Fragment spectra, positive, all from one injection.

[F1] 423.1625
207.0628[30.9] [C9H12NaO4+]
225.0735[1.4]
239.0888[44.6] [C10H16NaO5+]
391.1362[25.0] [C18H24NaO8+ (CH4O lost)]
423.1622[100.0] [precursor]
Result: Ion C19H28NaO9+, likely [M+Na]+ of C19H28O9; structure open. Confidence 0.93. Eluted at 141 s.

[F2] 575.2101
149.0600[2.5]
207.0628[17.7] [C9H12NaO4+]
391.1361[100.0] [C18H24NaO8+]
575.2099[92.2] [precursor]
Result: Ion C27H36NaO12+, likely [M+Na]+ of C27H36O12; structure open. Likely class: Carboxylic acids and derivatives. Confidence 0.95. Eluted at 141 s.

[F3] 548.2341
93.0703[6.3] [C7H9+]
103.0546[3.3]
107.0496[2.2]
121.0649[17.7] [C8H9O+]
123.0443[6.5] [C7H7O2+]
127.0391[2.9]
131.0492[21.3] [C9H7O+]
147.0437[2.1]
149.0597[100.0] [C9H9O2+]
167.0702[26.5] [C9H11O3+]
173.0444[2.1]
191.0545[2.1]
311.1122[4.1] [C15H19O7+]
Result: Ion C24H38NO13+, likely [M+NH4]+ of C24H34O13; structure open. Likely class: Prenol lipids. Confidence 0.96. Eluted at 141 s.

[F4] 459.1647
69.0341[3.4] [C4H5O+]
81.0341[3.6] [C5H5O+]
85.0290[3.2] [C4H5O2+]
91.0545[2.0] [C7H7+]
93.0704[5.8] [C7H9+]
97.0290[2.1] [C5H5O2+]
103.0545[5.7] [C8H7+]
105.0701[3.4] [C8H9+]
109.0285[2.2] [C6H5O2+]
121.0649[17.6] [C8H9O+]
127.0390[12.4] [C6H7O3+]
131.0492[100.0] [C9H7O+]
133.0651[2.3] [C9H9O+]
149.0597[58.6] [C9H9O2+]
157.0649[2.4]
173.0445[13.6]
191.0548[2.6]
223.1110[2.4]
233.0953[2.5]
251.1068[3.7]
275.1088[3.7]
279.1008[6.1]
293.1017[3.4]
297.1119[3.4]
311.1118[3.0]
Result: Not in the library, but it fragments like 1-O-Cinnamoyl-6-O-p-coumaroyl-b-D-glucopyranose (O=C(C=Cc1ccc(O)cc1)OCC1OC(OC(=O)C=Cc2ccccc2)C(O)C(O)C1O) offset by +2.0157 = +H2. Ion C24H27O9+, neutral C24H26O9. The formula is firmer than the structure. Eluted at 141 s.

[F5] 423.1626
207.0628[25.9] [C9H12NaO4+]
225.0734[0.8]
239.0889[34.4] [C10H16NaO5+]
391.1361[27.4] [C18H24NaO8+ (CH4O lost)]
405.1528[0.8]
423.1622[100.0] [precursor]
Result: Ion C19H28NaO9+, likely [M+Na]+ of C19H28O9; structure open. Confidence 0.93. Eluted at 142 s.

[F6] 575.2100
207.0626[17.2] [C9H12NaO4+]
391.1362[100.0] [C18H24NaO8+]
575.2100[84.8] [precursor]
Result: Ion C27H36NaO12+, likely [M+Na]+ of C27H36O12; structure open. Likely class: Carboxylic acids and derivatives. Confidence 0.97. Eluted at 142 s.

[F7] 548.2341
93.0703[7.6] [C7H9+]
95.0497[2.1]
103.0547[3.1]
119.0491[2.5]
121.0650[21.9] [C8H9O+]
123.0441[5.3] [C7H7O2+]
127.0391[3.1]
131.0492[26.2] [C9H7O+]
139.0756[2.0]
149.0598[100.0] [C9H9O2+]
167.0703[26.2] [C9H11O3+]
173.0441[3.5]
191.0549[2.5]
293.1018[2.8]
297.1116[2.0]
311.1125[5.5] [C15H19O7+]
Result: Ion C24H38NO13+, likely [M+NH4]+ of C24H34O13; structure open. Likely class: Prenol lipids. Confidence 0.96. Eluted at 143 s.

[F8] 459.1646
69.0343[6.0] [C4H5O+]
79.0547[2.8]
81.0344[3.1]
85.0292[3.6]
93.0706[7.0] [C7H9+]
99.0448[4.0] [C5H7O2+]
103.0550[5.1] [C8H7+]
105.0707[3.7]
109.0287[5.4] [C6H5O2+]
121.0648[17.5] [C8H9O+]
127.0392[14.2] [C6H7O3+]
131.0492[100.0] [C9H7O+]
133.0652[3.1]
147.0449[2.9]
149.0598[60.0] [C9H9O2+]
167.0712[2.8]
173.0446[16.1] [C7H9O5+]
185.0602[2.5]
205.1014[4.2] [C16H13+]
206.0381[2.6]
223.1120[4.5] [C16H15O+]
225.0430[3.5]
251.1067[6.6] [C17H15O2+]
275.1104[8.0]
279.1017[7.3] [C18H15O3+]
297.1134[5.6] [C18H17O4+]
337.6823[3.4]
367.2766[3.0]
387.8536[3.2]
399.2508[2.7]
447.6927[3.2]
453.8090[2.8]
Result: Composition C24H27O9+; not identified further. Confidence 0.99. Eluted at 143 s.

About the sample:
Organism or sample type: Aucuba japonica
Instrument: Orbitrap Fusion
Setting: botanical garden, adult live plants
Material: leaf
Dataset: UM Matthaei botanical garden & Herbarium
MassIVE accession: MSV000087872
